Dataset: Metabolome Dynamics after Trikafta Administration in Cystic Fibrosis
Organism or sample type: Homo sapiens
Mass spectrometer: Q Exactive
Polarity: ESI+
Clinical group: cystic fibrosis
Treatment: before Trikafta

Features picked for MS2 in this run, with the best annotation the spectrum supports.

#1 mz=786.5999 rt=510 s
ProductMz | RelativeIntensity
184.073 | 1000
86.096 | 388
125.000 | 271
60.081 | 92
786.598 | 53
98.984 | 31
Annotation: [M+H]+ of PC 36:2, C44H84NO8P (rule-based lipid annotation).
Assigned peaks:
  60.081 = C3H10N+
  86.096 = C5H12N+
  125.000 = C2H6O4P+
  184.073 = C5H15NO4P+
  786.598 = C44H85NO8P+ precursor

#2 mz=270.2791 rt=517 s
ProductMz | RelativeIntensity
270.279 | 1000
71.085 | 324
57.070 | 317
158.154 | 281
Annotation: Likely formula C17H35NO ([M+H]+, ion C17H36NO+). Estimated probability 0.97.
Assigned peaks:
  57.070 = C4H9+
  71.085 = C5H11+
  158.154 = C9H20NO+
  270.279 = C17H36NO+ precursor
Candidates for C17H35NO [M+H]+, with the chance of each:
  N,N-bis(2-ethylhexyl)formamide, CCCCC(CC)CN(C=O)CC(CC)CCCC (0.28)
  N,N-dioctylformamide, CCCCCCCCN(C=O)CCCCCCCC (0.06)
  N-octylnonanamide, CCCCCCCCNC(=O)CCCCCCCC (0.04)
  other (0.62)

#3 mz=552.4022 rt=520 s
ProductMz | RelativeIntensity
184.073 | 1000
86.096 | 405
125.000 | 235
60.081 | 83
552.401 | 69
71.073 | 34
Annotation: [M+H]+ of LPC 20:0, C28H58NO7P (rule-based lipid annotation).
Assigned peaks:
  60.081 = C3H10N+
  86.096 = C5H12N+
  125.000 = C2H6O4P+
  184.073 = C5H15NO4P+
  552.401 = C28H59NO7P+ precursor

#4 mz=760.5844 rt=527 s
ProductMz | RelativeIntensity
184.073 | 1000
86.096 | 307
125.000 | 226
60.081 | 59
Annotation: [M+H]+ of PC 34:1, C42H82NO8P (rule-based lipid annotation). Sum composition; the individual chains are not resolved.
Assigned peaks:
  60.081 = C3H10N+
  86.096 = C5H12N+
  125.000 = C2H6O4P+
  184.073 = C5H15NO4P+

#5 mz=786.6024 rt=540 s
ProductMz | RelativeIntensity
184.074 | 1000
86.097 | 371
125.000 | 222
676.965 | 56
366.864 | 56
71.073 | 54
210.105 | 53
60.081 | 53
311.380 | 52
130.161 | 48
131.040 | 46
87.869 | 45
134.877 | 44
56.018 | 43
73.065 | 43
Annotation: Level 3: PC 36:2 | C44H84NO8P | [M+H]+.
Assigned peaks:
  60.081 = C3H10N+
  73.065 = C4H9O+
  86.097 = C5H12N+
  125.000 = C2H6O4P+
  184.074 = C5H15NO4P+

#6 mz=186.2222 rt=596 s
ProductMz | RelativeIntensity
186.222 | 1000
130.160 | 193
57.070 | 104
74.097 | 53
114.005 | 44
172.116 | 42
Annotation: Composition C12H28N+; not identified further. Likely class: Organonitrogen compounds. Estimated probability 1.00.
Assigned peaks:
  57.070 = C4H9+
  74.097 = C4H12N+
  130.160 = C8H20N+ (C4H8 lost)
  186.222 = C12H28N+ precursor
